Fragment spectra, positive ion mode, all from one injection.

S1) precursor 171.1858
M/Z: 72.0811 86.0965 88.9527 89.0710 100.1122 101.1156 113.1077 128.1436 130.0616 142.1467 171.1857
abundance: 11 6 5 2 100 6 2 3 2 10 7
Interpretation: C10H23N2+; most likely C10H22N2 as [M+H]+. No structure assigned. Confidence 0.87. Retention time: 331 s.
Peak formulas, by exact mass: 72.0811: C4H10N+; 86.0965: C5H12N+; 100.1122: C6H14N+; 171.1857: C10H23N2+ precursor
Chance of each structure for C10H22N2 [M+H]+: N,N,N',N'-tetraethylethene-1,2-diamine, CCN(C=CN(CC)CC)CC 17%; not listed 83%

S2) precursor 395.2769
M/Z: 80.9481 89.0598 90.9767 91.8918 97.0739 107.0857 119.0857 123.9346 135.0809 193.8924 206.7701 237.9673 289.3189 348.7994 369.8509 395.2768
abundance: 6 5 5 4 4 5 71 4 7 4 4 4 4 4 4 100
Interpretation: C21H40NaO5+; most likely C21H40O5 as [M+Na]+. No structure assigned. Another ion of the same compound would help confirm this. Confidence 0.91. Retention time: 339 s.
Peak formulas, by exact mass: 107.0857: C8H11+; 119.0857: C9H11+; 135.0809: C9H11O+; 395.2768: C21H40NaO5+ precursor

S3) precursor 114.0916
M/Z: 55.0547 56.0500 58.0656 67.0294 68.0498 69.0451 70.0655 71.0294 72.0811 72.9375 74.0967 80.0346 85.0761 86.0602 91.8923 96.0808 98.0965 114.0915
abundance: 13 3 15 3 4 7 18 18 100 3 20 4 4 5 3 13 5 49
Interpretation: Composition C6H12NO+; not identified further. Confidence 1.00. Retention time: 332 s.
Peak formulas, by exact mass: 55.0547: C4H7+; 58.0656: C3H8N+; 70.0655: C4H8N+; 72.0811: C4H10N+; 86.0602: C4H8NO+; 96.0808: C6H10N+; 114.0915: C6H12NO+ precursor

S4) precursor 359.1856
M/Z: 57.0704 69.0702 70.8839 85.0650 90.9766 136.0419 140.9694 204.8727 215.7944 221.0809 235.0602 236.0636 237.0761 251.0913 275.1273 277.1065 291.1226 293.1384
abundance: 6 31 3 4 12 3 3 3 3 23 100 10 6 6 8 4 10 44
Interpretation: Composition C21H27O5+; not identified further. Confidence 0.93. Retention time: 320 s.
Peak formulas, by exact mass: 57.0704: C4H9+; 69.0702: C5H9+; 221.0809: C12H13O4+; 235.0602: C12H11O5+; 237.0761: C12H13O5+; 251.0913: C13H15O5+; 275.1273: C16H19O4+; 277.1065: C15H17O5+; 291.1226: C16H19O5+; 293.1384: C16H21O5+

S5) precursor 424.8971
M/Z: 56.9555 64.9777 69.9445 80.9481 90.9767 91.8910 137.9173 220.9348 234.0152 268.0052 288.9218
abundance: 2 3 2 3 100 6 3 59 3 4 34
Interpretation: Not annotated. Retention time: 315 s.

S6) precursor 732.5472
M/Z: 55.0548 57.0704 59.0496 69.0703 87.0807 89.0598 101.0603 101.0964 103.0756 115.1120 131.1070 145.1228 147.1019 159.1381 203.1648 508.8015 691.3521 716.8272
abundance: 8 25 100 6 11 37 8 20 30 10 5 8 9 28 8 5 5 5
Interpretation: C36H78NO13+; most likely C36H74O13 as [M+NH4]+. No structure assigned. Class: Organooxygen compounds. Confidence 0.92. Retention time: 318 s.
Peak formulas, by exact mass: 55.0548: C4H7+; 57.0704: C4H9+; 59.0496: C3H7O+; 69.0703: C5H9+; 87.0807: C5H11O+; 89.0598: C4H9O2+; 101.0603: C5H9O2+; 101.0964: C6H13O+; 103.0756: C5H11O2+; 115.1120: C7H15O+; 131.1070: C7H15O2+; 145.1228: C8H17O2+; 147.1019: C7H15O3+; 159.1381: C9H19O2+; 203.1648: C11H23O3+

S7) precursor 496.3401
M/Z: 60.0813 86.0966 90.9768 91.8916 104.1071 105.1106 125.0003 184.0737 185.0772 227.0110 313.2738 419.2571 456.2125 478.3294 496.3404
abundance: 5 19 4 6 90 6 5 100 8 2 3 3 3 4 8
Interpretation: Fragments are those of a lysophosphatidylcholine. Mass fits LPC 16:0, C24H50NO7P, as [M+H]+. Retention time: 319 s.
Peak formulas, by exact mass: 60.0813: C3H10N+; 86.0966: C5H12N+; 104.1071: C5H14NO+; 125.0003: C2H6O4P+; 184.0737: C5H15NO4P+; 478.3294: C24H49NO6P+; 496.3404: C24H51NO7P+ precursor

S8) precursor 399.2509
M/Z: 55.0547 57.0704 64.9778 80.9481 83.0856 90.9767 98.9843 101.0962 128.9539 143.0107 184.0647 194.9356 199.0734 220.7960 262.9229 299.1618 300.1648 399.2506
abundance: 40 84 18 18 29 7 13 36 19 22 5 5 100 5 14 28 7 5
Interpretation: Composition C18H40O7P+; not identified further. Class: Organic phosphoric acids and derivatives. Confidence 1.00. Retention time: 336 s.
Peak formulas, by exact mass: 55.0547: C4H7+; 57.0704: C4H9+; 83.0856: C6H11+; 98.9843: H4O4P+; 101.0962: C6H13O+; 143.0107: C2H8O5P+; 199.0734: C6H16O5P+; 299.1618: C12H28O6P+; 399.2506: C18H40O7P+ precursor

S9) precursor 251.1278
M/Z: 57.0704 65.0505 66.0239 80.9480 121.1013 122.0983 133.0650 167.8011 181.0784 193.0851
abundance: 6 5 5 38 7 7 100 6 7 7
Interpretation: C14H19O4+; most likely C14H18O4 as [M+H]+. No structure assigned. Confidence 0.92. Retention time: 326 s.
Peak formulas, by exact mass: 57.0704: C4H9+; 121.1013: C9H13+; 133.0650: C9H9O+

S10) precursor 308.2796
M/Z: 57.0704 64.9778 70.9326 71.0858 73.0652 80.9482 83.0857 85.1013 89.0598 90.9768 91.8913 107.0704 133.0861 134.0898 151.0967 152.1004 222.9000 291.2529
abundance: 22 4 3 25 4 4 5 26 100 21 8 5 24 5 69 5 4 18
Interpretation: C16H38NO4+; most likely C16H34O4 as [M+NH4]+. No structure assigned. Class: Organooxygen compounds. Confidence 0.98. Retention time: 324 s.
Peak formulas, by exact mass: 57.0704: C4H9+; 71.0858: C5H11+; 83.0857: C6H11+; 85.1013: C6H13+; 107.0704: C4H11O3+; 151.0967: C6H15O4+; 291.2529: C16H35O4+
Chance of each structure for C16H34O4 [M+NH4]+: 2-[2-(2-decoxyethoxy)ethoxy]ethanol, CCCCCCCCCCOCCOCCOCCO 49%; 2-[2-[2-(8-methylnonoxy)ethoxy]ethoxy]ethanol, CC(C)CCCCCCCOCCOCCOCCO 14%; 2-[2-[2-(3-methylnonoxy)ethoxy]ethoxy]ethanol, CCCCCCC(C)CCOCCOCCOCCO 6%; 2-[2-[2-(7-methylnonoxy)ethoxy]ethoxy]ethanol, CCC(C)CCCCCCOCCOCCOCCO 4%; not listed 27%

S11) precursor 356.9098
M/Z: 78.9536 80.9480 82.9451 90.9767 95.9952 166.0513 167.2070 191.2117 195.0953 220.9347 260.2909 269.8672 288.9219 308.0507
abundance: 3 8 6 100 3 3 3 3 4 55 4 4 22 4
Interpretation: No annotation. Retention time: 352 s.

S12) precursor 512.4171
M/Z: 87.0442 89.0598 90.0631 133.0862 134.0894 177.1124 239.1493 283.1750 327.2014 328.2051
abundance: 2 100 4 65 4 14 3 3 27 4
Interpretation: C26H58NO8+; most likely C26H54O8 as [M+NH4]+. No structure assigned. Class: Organooxygen compounds. Confidence 0.96. Retention time: 356 s.
Peak formulas, by exact mass: 89.0598: C4H9O2+; 133.0862: C6H13O3+; 177.1124: C8H17O4+; 327.2014: C14H31O8+
Chance of each structure for C26H54O8 [M+NH4]+: Dodecylheptaglycol, CCCCCCCCCCCCOCCOCCOCCOCCOCCOCCOCCO 30%; CCCCCCCCCCC(C)OCCOCCOCCOCCOCCOCCOCCO (in silico) 5%; not listed 65%

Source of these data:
Source: Homo sapiens
Instrument: Q Exactive
This injection: material: serum
Study: U19 T1000 Serum Untargeted Metabolomics
